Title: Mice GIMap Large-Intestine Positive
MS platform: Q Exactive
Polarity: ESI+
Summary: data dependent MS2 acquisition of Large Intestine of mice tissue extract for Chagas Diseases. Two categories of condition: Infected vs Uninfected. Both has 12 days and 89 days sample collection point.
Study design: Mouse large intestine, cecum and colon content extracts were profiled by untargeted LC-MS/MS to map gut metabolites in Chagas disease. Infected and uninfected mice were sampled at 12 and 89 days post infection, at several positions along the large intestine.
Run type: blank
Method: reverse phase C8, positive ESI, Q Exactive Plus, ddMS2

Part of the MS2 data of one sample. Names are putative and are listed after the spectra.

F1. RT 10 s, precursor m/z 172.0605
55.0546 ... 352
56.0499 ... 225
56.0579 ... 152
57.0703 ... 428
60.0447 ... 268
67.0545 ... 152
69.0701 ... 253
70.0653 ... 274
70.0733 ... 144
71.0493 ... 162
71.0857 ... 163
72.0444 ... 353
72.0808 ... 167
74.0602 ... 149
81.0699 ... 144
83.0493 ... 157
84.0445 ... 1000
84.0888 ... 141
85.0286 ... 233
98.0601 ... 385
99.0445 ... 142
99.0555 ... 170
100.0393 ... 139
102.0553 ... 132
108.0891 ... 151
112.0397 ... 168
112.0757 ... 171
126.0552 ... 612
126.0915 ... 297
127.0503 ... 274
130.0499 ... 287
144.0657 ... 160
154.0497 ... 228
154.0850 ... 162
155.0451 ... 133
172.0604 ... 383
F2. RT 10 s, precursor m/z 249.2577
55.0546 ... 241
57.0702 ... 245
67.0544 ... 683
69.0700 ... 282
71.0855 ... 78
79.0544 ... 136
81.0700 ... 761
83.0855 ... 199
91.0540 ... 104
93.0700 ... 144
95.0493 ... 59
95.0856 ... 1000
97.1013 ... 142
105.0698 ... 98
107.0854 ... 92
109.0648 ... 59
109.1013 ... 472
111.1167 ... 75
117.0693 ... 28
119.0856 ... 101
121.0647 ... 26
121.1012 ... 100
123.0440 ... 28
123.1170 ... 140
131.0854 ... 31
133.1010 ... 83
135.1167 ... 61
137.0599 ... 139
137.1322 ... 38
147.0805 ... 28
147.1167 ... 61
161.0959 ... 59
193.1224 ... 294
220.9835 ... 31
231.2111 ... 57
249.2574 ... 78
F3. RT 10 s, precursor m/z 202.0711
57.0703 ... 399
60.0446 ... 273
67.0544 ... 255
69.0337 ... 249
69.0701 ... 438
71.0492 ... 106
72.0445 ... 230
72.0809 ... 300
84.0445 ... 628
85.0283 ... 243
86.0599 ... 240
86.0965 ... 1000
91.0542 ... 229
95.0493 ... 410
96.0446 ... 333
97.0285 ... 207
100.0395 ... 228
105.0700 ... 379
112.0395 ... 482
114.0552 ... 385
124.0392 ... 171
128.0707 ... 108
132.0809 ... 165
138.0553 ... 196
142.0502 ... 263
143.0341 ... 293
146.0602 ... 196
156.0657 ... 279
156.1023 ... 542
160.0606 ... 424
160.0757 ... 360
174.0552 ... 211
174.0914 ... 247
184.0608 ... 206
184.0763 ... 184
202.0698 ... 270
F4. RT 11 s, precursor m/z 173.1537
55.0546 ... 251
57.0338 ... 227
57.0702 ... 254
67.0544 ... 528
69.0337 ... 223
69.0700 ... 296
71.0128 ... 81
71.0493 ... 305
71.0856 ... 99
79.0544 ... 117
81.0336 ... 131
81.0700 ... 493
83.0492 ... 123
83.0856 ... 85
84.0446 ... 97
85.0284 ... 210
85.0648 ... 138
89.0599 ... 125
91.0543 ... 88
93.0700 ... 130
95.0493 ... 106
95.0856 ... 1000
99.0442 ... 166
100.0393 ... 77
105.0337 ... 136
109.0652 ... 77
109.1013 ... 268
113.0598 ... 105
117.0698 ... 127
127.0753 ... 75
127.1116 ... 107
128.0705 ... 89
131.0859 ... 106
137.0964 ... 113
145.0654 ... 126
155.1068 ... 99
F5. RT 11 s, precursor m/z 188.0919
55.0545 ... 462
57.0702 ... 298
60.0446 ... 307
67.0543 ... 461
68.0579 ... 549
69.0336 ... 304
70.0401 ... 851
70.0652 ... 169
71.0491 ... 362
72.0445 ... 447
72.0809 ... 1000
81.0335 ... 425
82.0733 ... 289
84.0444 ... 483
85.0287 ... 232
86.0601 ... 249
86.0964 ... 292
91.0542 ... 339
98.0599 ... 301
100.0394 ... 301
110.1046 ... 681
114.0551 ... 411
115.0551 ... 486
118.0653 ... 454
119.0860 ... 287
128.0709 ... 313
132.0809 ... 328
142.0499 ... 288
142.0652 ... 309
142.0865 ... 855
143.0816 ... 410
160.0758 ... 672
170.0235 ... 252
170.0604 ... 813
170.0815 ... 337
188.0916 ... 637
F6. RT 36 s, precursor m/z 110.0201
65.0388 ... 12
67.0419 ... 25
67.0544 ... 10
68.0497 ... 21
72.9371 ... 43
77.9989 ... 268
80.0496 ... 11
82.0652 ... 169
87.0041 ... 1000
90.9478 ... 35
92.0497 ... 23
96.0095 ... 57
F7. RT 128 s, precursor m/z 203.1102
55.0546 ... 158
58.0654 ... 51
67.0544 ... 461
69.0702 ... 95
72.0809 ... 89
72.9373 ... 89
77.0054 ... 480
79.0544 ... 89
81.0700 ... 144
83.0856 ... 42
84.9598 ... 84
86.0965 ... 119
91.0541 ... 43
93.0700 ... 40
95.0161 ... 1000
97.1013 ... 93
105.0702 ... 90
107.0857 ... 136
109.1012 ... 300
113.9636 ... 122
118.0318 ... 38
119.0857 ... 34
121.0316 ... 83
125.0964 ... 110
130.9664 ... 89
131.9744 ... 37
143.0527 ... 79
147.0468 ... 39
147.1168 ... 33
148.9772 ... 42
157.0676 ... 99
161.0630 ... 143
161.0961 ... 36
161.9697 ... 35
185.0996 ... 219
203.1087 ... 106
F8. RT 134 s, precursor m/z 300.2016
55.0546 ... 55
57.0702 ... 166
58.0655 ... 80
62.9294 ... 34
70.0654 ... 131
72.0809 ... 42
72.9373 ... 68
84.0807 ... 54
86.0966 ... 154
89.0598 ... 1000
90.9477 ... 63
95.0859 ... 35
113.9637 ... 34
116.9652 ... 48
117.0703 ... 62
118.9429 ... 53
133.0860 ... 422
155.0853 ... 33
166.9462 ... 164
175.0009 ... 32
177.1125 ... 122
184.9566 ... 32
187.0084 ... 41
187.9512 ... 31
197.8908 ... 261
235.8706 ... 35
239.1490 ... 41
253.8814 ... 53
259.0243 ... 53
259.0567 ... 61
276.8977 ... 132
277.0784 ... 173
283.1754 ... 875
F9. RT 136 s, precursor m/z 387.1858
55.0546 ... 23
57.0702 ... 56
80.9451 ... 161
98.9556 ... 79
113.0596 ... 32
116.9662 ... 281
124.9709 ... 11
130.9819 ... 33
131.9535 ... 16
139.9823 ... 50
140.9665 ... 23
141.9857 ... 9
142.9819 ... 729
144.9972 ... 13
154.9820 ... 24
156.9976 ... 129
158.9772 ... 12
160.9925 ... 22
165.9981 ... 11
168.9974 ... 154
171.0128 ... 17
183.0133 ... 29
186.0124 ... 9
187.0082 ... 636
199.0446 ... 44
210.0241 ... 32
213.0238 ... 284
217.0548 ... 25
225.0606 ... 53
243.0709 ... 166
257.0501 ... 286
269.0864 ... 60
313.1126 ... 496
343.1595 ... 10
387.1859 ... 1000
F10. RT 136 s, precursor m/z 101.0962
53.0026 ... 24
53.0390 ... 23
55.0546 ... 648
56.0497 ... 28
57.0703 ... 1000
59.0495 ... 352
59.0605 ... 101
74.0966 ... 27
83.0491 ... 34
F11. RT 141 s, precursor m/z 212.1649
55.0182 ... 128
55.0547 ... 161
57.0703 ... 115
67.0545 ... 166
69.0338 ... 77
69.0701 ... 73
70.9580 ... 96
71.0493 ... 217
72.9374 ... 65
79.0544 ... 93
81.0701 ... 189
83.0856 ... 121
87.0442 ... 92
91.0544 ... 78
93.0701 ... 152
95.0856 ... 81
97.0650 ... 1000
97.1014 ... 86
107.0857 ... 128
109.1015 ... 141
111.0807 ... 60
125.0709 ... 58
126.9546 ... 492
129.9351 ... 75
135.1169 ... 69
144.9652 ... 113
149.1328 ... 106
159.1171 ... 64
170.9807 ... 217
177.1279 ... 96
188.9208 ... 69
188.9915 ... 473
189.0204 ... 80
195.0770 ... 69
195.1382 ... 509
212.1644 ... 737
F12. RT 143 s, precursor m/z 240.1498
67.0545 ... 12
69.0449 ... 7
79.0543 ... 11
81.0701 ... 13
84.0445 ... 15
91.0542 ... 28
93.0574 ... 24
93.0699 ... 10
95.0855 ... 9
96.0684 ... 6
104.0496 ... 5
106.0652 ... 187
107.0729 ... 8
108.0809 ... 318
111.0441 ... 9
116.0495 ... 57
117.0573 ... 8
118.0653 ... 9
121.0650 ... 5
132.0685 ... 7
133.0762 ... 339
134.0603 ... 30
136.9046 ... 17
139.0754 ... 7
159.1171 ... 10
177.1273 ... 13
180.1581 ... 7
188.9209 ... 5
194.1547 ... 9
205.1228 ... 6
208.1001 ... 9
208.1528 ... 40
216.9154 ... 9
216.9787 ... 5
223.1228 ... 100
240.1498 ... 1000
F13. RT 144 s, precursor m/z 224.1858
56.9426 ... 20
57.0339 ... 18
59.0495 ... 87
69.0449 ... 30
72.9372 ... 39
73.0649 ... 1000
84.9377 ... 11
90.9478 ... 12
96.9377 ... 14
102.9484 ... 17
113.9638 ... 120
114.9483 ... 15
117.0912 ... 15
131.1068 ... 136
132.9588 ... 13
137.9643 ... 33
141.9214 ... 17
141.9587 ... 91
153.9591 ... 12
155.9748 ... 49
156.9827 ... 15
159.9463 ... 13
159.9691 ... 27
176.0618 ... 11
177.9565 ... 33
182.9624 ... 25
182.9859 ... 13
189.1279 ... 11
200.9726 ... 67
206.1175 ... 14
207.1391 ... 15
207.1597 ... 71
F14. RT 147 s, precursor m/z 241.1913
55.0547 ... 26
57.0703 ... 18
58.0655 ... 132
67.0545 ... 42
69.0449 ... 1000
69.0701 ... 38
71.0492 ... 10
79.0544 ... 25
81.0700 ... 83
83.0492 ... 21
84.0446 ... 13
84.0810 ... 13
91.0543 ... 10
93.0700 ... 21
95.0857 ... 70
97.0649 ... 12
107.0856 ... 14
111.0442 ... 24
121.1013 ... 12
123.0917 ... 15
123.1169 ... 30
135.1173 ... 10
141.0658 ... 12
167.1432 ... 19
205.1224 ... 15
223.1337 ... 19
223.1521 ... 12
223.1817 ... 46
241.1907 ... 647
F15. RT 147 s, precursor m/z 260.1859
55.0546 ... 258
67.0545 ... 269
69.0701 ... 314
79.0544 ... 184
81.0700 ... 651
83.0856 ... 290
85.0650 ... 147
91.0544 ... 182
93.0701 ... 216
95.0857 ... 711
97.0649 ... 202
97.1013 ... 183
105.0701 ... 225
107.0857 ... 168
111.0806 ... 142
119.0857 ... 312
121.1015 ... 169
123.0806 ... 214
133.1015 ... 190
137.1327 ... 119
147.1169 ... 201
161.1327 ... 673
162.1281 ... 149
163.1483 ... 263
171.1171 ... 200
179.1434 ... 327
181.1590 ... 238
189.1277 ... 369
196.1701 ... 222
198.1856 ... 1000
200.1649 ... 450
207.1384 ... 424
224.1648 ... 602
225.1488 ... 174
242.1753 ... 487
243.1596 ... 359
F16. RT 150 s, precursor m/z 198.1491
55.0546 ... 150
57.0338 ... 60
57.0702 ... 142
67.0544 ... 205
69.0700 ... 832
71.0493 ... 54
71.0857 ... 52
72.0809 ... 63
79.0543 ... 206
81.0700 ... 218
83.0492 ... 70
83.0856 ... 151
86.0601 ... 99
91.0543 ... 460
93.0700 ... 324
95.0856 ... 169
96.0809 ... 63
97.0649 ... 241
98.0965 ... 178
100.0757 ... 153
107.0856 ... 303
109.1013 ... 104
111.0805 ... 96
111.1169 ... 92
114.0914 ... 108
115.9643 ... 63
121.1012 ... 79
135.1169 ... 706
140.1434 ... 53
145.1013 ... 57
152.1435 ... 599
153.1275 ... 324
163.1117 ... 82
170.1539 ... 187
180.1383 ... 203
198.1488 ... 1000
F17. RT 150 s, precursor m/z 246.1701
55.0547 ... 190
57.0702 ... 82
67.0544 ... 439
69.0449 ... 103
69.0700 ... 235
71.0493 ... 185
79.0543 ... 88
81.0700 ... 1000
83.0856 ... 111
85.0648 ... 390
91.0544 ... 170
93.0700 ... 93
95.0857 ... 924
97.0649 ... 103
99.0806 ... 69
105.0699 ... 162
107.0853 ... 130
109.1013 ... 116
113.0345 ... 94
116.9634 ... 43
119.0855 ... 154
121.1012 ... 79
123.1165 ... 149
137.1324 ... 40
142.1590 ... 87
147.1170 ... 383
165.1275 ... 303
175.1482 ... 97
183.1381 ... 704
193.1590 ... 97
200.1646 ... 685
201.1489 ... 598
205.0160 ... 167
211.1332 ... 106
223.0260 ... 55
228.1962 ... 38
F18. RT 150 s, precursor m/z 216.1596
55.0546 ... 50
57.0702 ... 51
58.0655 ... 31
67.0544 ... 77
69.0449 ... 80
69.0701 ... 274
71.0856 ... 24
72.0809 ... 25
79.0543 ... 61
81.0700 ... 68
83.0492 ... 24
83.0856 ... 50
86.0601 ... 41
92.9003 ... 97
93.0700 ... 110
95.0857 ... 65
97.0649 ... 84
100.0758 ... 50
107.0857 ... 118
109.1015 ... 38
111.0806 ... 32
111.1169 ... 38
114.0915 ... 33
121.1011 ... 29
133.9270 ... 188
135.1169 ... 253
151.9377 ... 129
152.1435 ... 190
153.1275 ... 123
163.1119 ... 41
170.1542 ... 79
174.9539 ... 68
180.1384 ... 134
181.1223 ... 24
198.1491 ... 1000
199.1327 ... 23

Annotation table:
F1 (172.0605): Ion formula C7H10NO4+; adduct and structure open.
Fragment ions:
m/z 172.0604 C7H10NO4+ precursor
m/z 154.0497 C7H8NO3+ (H2O lost)
m/z 144.0657 C6H10NO3+ (CO lost)
m/z 130.0499 C5H8NO3+ (C2H2O lost)
m/z 126.0552 C6H8NO2+ (CH2O2 lost)
m/z 112.0397 C5H6NO2+ (C2H4O2 lost)
m/z 102.0553 C4H8NO2+ (C3H2O2 lost)
m/z 100.0393 C4H6NO2+ (C3H4O2 lost)
m/z 99.0445 C5H7O2+ (C2H3NO2 lost)
m/z 98.0601 C5H8NO+ (C2H2O3 lost)
m/z 85.0286 C4H5O2+ (C3H5NO2 lost)
m/z 84.0445 C4H6NO+ (C3H4O3 lost)
m/z 83.0493 C5H7O+ (C2H3NO3 lost)
m/z 81.0699 C6H9+ (CHNO4 lost)
m/z 74.0602 C3H8NO+ (C4H2O3 lost)
m/z 72.0808 C4H10N+ (C3O4 lost)
m/z 72.0444 C3H6NO+
m/z 71.0493 C4H7O+
m/z 70.0653 C4H8N+
m/z 69.0701 C5H9+
m/z 67.0545 C5H7+
m/z 60.0447 C2H6NO+
m/z 57.0703 C4H9+
m/z 56.0499 C3H6N+
m/z 55.0546 C4H7+
Ranked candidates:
CC(=O)C(=O)NC(C(=O)O)C(C)O as [M+H-H2O]+ (in silico): 0.05
N-acetyl-dl-glutamic acid, CC(=O)NC(CCC(=O)O)C(=O)O as [M+H-H2O]+: 0.04
2-(ethynylamino)pentanedioic acid, C#CNC(CCC(=O)O)C(=O)O as [M+H]+: 0.04
something else: 0.87
F2 (249.2577): Ion formula C18H33+; adduct and structure open.
Fragment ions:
m/z 249.2574 C18H33+ precursor
m/z 135.1167 C10H15+
m/z 123.1170 C9H15+
m/z 121.1012 C9H13+
m/z 111.1167 C8H15+
m/z 109.1013 C8H13+
m/z 107.0854 C8H11+
m/z 97.1013 C7H13+
m/z 95.0856 C7H11+
m/z 93.0700 C7H9+
m/z 83.0855 C6H11+
m/z 81.0700 C6H9+
m/z 79.0544 C6H7+
m/z 71.0855 C5H11+
m/z 69.0700 C5H9+
m/z 67.0544 C5H7+
m/z 57.0702 C4H9+
m/z 55.0546 C4H7+
F3 (202.0711): Ion formula C8H12NO5+; adduct and structure open. Confidence 1.00.
Fragment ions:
m/z 202.0698 C8H12NO5+ precursor
m/z 184.0608 C8H10NO4+ (H2O lost)
m/z 160.0606 C6H10NO4+ (C2H2O lost)
m/z 156.0657 C7H10NO3+ (CH2O2 lost)
m/z 143.0341 C6H7O4+ (C2H5NO lost)
m/z 142.0502 C6H8NO3+ (C2H4O2 lost)
m/z 138.0553 C7H8NO2+ (CH2O2 + H2O lost)
m/z 128.0707 C6H10NO2+ (C2H2O3 lost)
m/z 124.0392 C6H6NO2+ (C2H6O3 lost)
m/z 114.0552 C5H8NO2+ (C3H4O3 lost)
m/z 112.0395 C5H6NO2+ (C3H6O3 lost)
m/z 100.0395 C4H6NO2+
m/z 97.0285 C5H5O2+
m/z 96.0446 C5H6NO+
m/z 95.0493 C6H7O+
m/z 91.0542 C7H7+
m/z 86.0965 C5H12N+
m/z 86.0599 C4H8NO+
m/z 85.0283 C4H5O2+
m/z 84.0445 C4H6NO+
m/z 72.0809 C4H10N+
m/z 72.0445 C3H6NO+
m/z 71.0492 C4H7O+
m/z 69.0701 C5H9+
m/z 69.0337 C4H5O+
m/z 67.0544 C5H7+
m/z 60.0446 C2H6NO+
m/z 57.0703 C4H9+
Ranked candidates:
CC(=O)NC1C(=O)OC(CO)C(O)C1O as [M+H-H2O]+: 0.28
CC(=O)NC1C2OCC(O2)C2OC12O as [M+H]+: 0.11
N-acetyl-glucosaminic acid, CC(=O)NC(C(=O)O)C(O)C(O)C(O)CO as [M+H-2H2O]+: 0.05
CC(=O)NC(C=O)C(O)C(=O)C(O)CO as [M+H-H2O]+ (in silico): 0.03
something else: 0.53
F4 (173.1537): Ion C10H21O2+, likely [M+H]+ of C10H20O2; structure open. Confidence 0.96.
Fragment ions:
m/z 127.1116 C8H15O+ (C2H6O lost)
m/z 109.1013 C8H13+ (C2H8O2 lost)
m/z 95.0856 C7H11+ (C3H10O2 lost)
m/z 93.0700 C7H9+ (C3H12O2 lost)
m/z 85.0648 C5H9O+ (C5H12O lost)
m/z 83.0856 C6H11+ (C4H10O2 lost)
m/z 83.0492 C5H7O+ (C5H14O lost)
m/z 81.0700 C6H9+ (C4H12O2 lost)
m/z 79.0544 C6H7+ (C4H14O2 lost)
m/z 71.0856 C5H11+
m/z 71.0493 C4H7O+
m/z 69.0700 C5H9+
m/z 69.0337 C4H5O+
m/z 67.0544 C5H7+
m/z 57.0702 C4H9+
m/z 57.0338 C3H5O+
m/z 55.0546 C4H7+
F5 (188.0919): Ion formula C8H14NO4+; adduct and structure open. Confidence 0.99.
Fragment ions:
m/z 188.0916 C8H14NO4+ precursor
m/z 170.0815 C8H12NO3+ (H2O lost)
m/z 142.0865 C7H12NO2+ (CH2O2 lost)
m/z 142.0499 C6H8NO3+ (C2H6O lost)
m/z 128.0709 C6H10NO2+ (C2H4O2 lost)
m/z 114.0551 C5H8NO2+ (C3H6O2 lost)
m/z 100.0394 C4H6NO2+ (C4H8O2 lost)
m/z 98.0599 C5H8NO+ (C3H6O3 lost)
m/z 91.0542 C7H7+ (CH7NO4 lost)
m/z 86.0964 C5H12N+
m/z 86.0601 C4H8NO+
m/z 85.0287 C4H5O2+
m/z 84.0444 C4H6NO+
m/z 81.0335 C5H5O+
m/z 72.0809 C4H10N+
m/z 72.0445 C3H6NO+
m/z 71.0491 C4H7O+
m/z 70.0652 C4H8N+
m/z 69.0336 C4H5O+
m/z 67.0543 C5H7+
m/z 60.0446 C2H6NO+
m/z 57.0702 C4H9+
m/z 55.0545 C4H7+
Ranked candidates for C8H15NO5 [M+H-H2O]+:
2-(Acetylamino)-2,6-Dideoxy-Alpha-Galactopyranose, CC(=O)NC1C(O)OC(C)C(O)C1O: 0.25
1-Deoxy-N-acetylglucosamine, CC(=O)NC1COC(CO)C(O)C1O: 0.06
something else: 0.69
F6 (110.0201): Not annotated.
F7 (203.1102): Precursor ion composition C10H19O2S+; no structure assigned.
Fragment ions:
m/z 203.1087 C10H19O2S+ precursor
m/z 185.0996 C10H17OS+ (H2O lost)
m/z 161.0630 C7H13O2S+ (C3H6 lost)
m/z 157.0676 C8H13OS+ (C2H6O lost)
m/z 143.0527 C7H11OS+ (C3H8O lost)
m/z 125.0964 C8H13O+ (C2H6OS lost)
m/z 121.0316 C4H9O2S+ (C6H10 lost)
m/z 109.1012 C8H13+ (C2H6O2S lost)
m/z 107.0857 C8H11+ (C2H8O2S lost)
m/z 105.0702 C8H9+ (C2H10O2S lost)
m/z 97.1013 C7H13+
m/z 95.0161 C2H7O2S+
m/z 93.0700 C7H9+
m/z 91.0541 C7H7+
m/z 83.0856 C6H11+
m/z 81.0700 C6H9+
m/z 79.0544 C6H7+
m/z 77.0054 C2H5OS+
m/z 69.0702 C5H9+
m/z 67.0544 C5H7+
m/z 55.0546 C4H7+
F8 (300.2016): Best structure, with high confidence: Hexaethylene glycol, OCCOCCOCCOCCOCCOCCO (C12H26O7, [M+NH4]+). Likely class: Organooxygen compounds. Confidence 0.90.
Fragment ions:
m/z 283.1754 C12H27O7+ (NH3 lost)
m/z 239.1490 C10H23O6+ (piece *OCCOCCOCCOCCOCCO)
m/z 133.0860 C6H13O3+ (piece *CCOCCOCCO)
m/z 117.0703 C9H9+
m/z 89.0598 C4H9O2+ (piece *CCOCCO)
m/z 57.0702 C4H9+
m/z 55.0546 C4H7+
Ranked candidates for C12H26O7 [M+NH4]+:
Hexaethylene glycol, OCCOCCOCCOCCOCCOCCO: 0.90
something else: 0.10
F9 (387.1858): Unassigned.
F10 (101.0962): Ion C6H13O+, likely [M+H]+ of C6H12O; structure open. Confidence 0.90.
Fragment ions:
m/z 59.0495 C3H7O+ (C3H6 lost)
m/z 57.0703 C4H9+ (C2H4O lost)
m/z 55.0546 C4H7+ (C2H6O lost)
Ranked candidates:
n-Butyl vinyl ether, C=COCCCC as [M+H]+: 0.18
2-Butoxyethanol, CCCCOCCO as [M+H-H2O]+: 0.04
1-ethenoxy-2-methylpropane, C=COCC(C)C as [M+H]+: 0.04
3-methylpentanal, CCC(C)CC=O as [M+H]+: 0.03
3,3-Dimethylbutyraldehyde, CC(C)(C)CC=O as [M+H]+: 0.03
something else: 0.68
F11 (212.1649): Ion formula C12H22NO2+; adduct and structure open.
Fragment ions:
m/z 212.1644 C12H22NO2+ precursor
m/z 195.1382 C12H19O2+ (NH3 lost)
m/z 177.1279 C12H17O+ (H2O + NH3 lost)
m/z 159.1171 C12H15+ (2 H2O + NH3 lost)
m/z 149.1328 C11H17+ (CH5NO2 lost)
m/z 135.1169 C10H15+ (C2H7NO2 lost)
m/z 111.0807 C7H11O+
m/z 109.1015 C8H13+
m/z 107.0857 C8H11+
m/z 97.1014 C7H13+
m/z 97.0650 C6H9O+
m/z 95.0856 C7H11+
m/z 93.0701 C7H9+
m/z 91.0544 C7H7+
m/z 87.0442 C4H7O2+
m/z 83.0856 C6H11+
m/z 81.0701 C6H9+
m/z 79.0544 C6H7+
m/z 71.0493 C4H7O+
m/z 69.0701 C5H9+
m/z 69.0338 C4H5O+
m/z 67.0545 C5H7+
m/z 57.0703 C4H9+
m/z 55.0547 C4H7+
m/z 55.0182 C3H3O+
F12 (240.1498): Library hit: Ditolylguanidine; C15H17N3; [M+H]+; Cc1ccccc1NC(=N)Nc1ccccc1C.
Fragment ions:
m/z 240.1498 C15H18N3+ precursor
m/z 223.1228 C15H15N2+ (NH3 lost)
m/z 133.0762 C8H9N2+ (piece *C(=N)Nc1ccccc1C)
m/z 118.0653 C8H8N+
m/z 116.0495 C8H6N+
m/z 108.0809 C7H10N+ (piece *Nc1ccccc1C)
m/z 106.0652 C7H8N+ (piece *Nc1ccccc1C)
m/z 104.0496 C7H6N+
m/z 91.0542 C7H7+ (piece *c1ccccc1C)
m/z 79.0543 C6H7+
F13 (224.1858): Ion C10H26NO4+, likely [M+NH4]+ of C10H22O4; structure open.
Fragment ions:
m/z 207.1597 C10H23O4+ (NH3 lost)
m/z 131.1068 C7H15O2+ (C3H11NO2 lost)
m/z 73.0649 C4H9O+
m/z 59.0495 C3H7O+
Ranked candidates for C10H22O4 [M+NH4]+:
COCC(C)OCC(C)OCC(C)O: 0.24
1-[2-(2-methoxypropoxy)propoxy]propan-2-ol, COC(C)COC(C)COCC(C)O: 0.04
something else: 0.72
F14 (241.1913): Ion formula C13H25N2O2+; adduct and structure open.
Fragment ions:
m/z 241.1907 C13H25N2O2+ precursor
m/z 223.1817 C13H23N2O+ (H2O lost)
m/z 95.0857 C7H11+
m/z 81.0700 C6H9+
m/z 69.0449 C3H5N2+
m/z 67.0545 C5H7+
m/z 58.0655 C3H8N+
F15 (260.1859): Ion formula C13H26NO4+; adduct and structure open.
Fragment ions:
m/z 243.1596 C13H23O4+ (NH3 lost)
m/z 242.1753 C13H24NO3+ (H2O lost)
m/z 225.1488 C13H21O3+ (H2O + NH3 lost)
m/z 224.1648 C13H22NO2+ (2 H2O lost)
m/z 207.1384 C13H19O2+ (2 H2O + NH3 lost)
m/z 200.1649 C11H22NO2+ (C2H4O2 lost)
m/z 198.1856 C12H24NO+ (CH2O3 lost)
m/z 196.1701 C12H22NO+ (CH2O2 + H2O lost)
m/z 189.1277 C13H17O+ (H9NO3 lost)
m/z 181.1590 C12H21O+ (CH5NO3 lost)
m/z 179.1434 C12H19O+ (CH7NO3 lost)
m/z 171.1171 C13H15+ (H11NO4 lost)
m/z 163.1483 C12H19+ (CH7NO4 lost)
m/z 162.1281 C11H16N+ (C2H10O4 lost)
m/z 161.1327 C12H17+ (CH9NO4 lost)
m/z 147.1169 C11H15+
m/z 137.1327 C10H17+
m/z 133.1015 C10H13+
m/z 123.0806 C8H11O+
m/z 121.1015 C9H13+
m/z 119.0857 C9H11+
m/z 111.0806 C7H11O+
m/z 107.0857 C8H11+
m/z 105.0701 C8H9+
m/z 97.1013 C7H13+
m/z 97.0649 C6H9O+
m/z 95.0857 C7H11+
m/z 93.0701 C7H9+
m/z 91.0544 C7H7+
m/z 85.0650 C5H9O+
m/z 83.0856 C6H11+
m/z 81.0700 C6H9+
m/z 79.0544 C6H7+
m/z 69.0701 C5H9+
m/z 67.0545 C5H7+
m/z 55.0546 C4H7+
F16 (198.1491): Ion formula C11H20NO2+; adduct and structure open. Possibly an in-source product of F18.
Fragment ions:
m/z 198.1488 C11H20NO2+ precursor
m/z 180.1383 C11H18NO+ (H2O lost)
m/z 170.1539 C10H20NO+ (CO lost)
m/z 163.1117 C11H15O+ (H2O + NH3 lost)
m/z 153.1275 C10H17O+ (CH3NO lost)
m/z 152.1435 C10H18N+ (CH2O2 lost)
m/z 145.1013 C11H13+ (2 H2O + NH3 lost)
m/z 140.1434 C9H18N+ (C2H2O2 lost)
m/z 135.1169 C10H15+ (CH5NO2 lost)
m/z 121.1012 C9H13+ (C2H7NO2 lost)
m/z 114.0914 C6H12NO+ (C5H8O lost)
m/z 111.1169 C8H15+ (C3H5NO2 lost)
m/z 111.0805 C7H11O+ (C4H9NO lost)
m/z 109.1013 C8H13+ (C3H7NO2 lost)
m/z 107.0856 C8H11+ (C3H9NO2 lost)
m/z 100.0757 C5H10NO+ (C6H10O lost)
m/z 98.0965 C6H12N+
m/z 97.0649 C6H9O+
m/z 96.0809 C6H10N+
m/z 95.0856 C7H11+
m/z 93.0700 C7H9+
m/z 91.0543 C7H7+
m/z 86.0601 C4H8NO+
m/z 83.0856 C6H11+
m/z 83.0492 C5H7O+
m/z 81.0700 C6H9+
m/z 79.0543 C6H7+
m/z 72.0809 C4H10N+
m/z 71.0857 C5H11+
m/z 71.0493 C4H7O+
m/z 69.0700 C5H9+
m/z 67.0544 C5H7+
m/z 57.0702 C4H9+
m/z 57.0338 C3H5O+
m/z 55.0546 C4H7+
F17 (246.1701): Ion formula C12H24NO4+; adduct and structure open. Confidence 0.99.
Fragment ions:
m/z 211.1332 C12H19O3+ (H2O + NH3 lost)
m/z 201.1489 C11H21O3+ (CH3NO lost)
m/z 200.1646 C11H22NO2+ (CH2O2 lost)
m/z 183.1381 C11H19O2+ (CH5NO2 lost)
m/z 165.1275 C11H17O+ (CH7NO3 lost)
m/z 147.1170 C11H15+ (CH9NO4 lost)
m/z 142.1590 C9H20N+
m/z 137.1324 C10H17+
m/z 123.1165 C9H15+
m/z 121.1012 C9H13+
m/z 119.0855 C9H11+
m/z 109.1013 C8H13+
m/z 107.0853 C8H11+
m/z 105.0699 C8H9+
m/z 99.0806 C6H11O+
m/z 97.0649 C6H9O+
m/z 95.0857 C7H11+
m/z 93.0700 C7H9+
m/z 91.0544 C7H7+
m/z 85.0648 C5H9O+
m/z 83.0856 C6H11+
m/z 81.0700 C6H9+
m/z 79.0543 C6H7+
m/z 71.0493 C4H7O+
m/z 69.0700 C5H9+
m/z 67.0544 C5H7+
m/z 57.0702 C4H9+
m/z 55.0547 C4H7+
F18 (216.1596): Ion C11H22NO3+, likely [M+H]+ of C11H21NO3; structure open. Confidence 0.95.
Fragment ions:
m/z 198.1491 C11H20NO2+ (H2O lost)
m/z 180.1384 C11H18NO+ (2 H2O lost)
m/z 170.1542 C10H20NO+ (CH2O2 lost)
m/z 163.1119 C11H15O+ (2 H2O + NH3 lost)
m/z 153.1275 C10H17O+ (CH5NO2 lost)
m/z 152.1435 C10H18N+ (CH2O2 + H2O lost)
m/z 135.1169 C10H15+ (CH7NO3 lost)
m/z 107.0857 C8H11+
m/z 100.0758 C5H10NO+
m/z 97.0649 C6H9O+
m/z 95.0857 C7H11+
m/z 93.0700 C7H9+
m/z 86.0601 C4H8NO+
m/z 83.0856 C6H11+
m/z 81.0700 C6H9+
m/z 79.0543 C6H7+
m/z 69.0701 C5H9+
m/z 67.0544 C5H7+
m/z 57.0702 C4H9+
m/z 55.0546 C4H7+
Ranked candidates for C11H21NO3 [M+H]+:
11-amino-11-oxoundecanoic acid, NC(=O)CCCCCCCCCC(=O)O (in silico): 0.19
11-amino-2-oxoundecanoic acid, NCCCCCCCCCC(=O)C(=O)O: 0.03
something else: 0.78
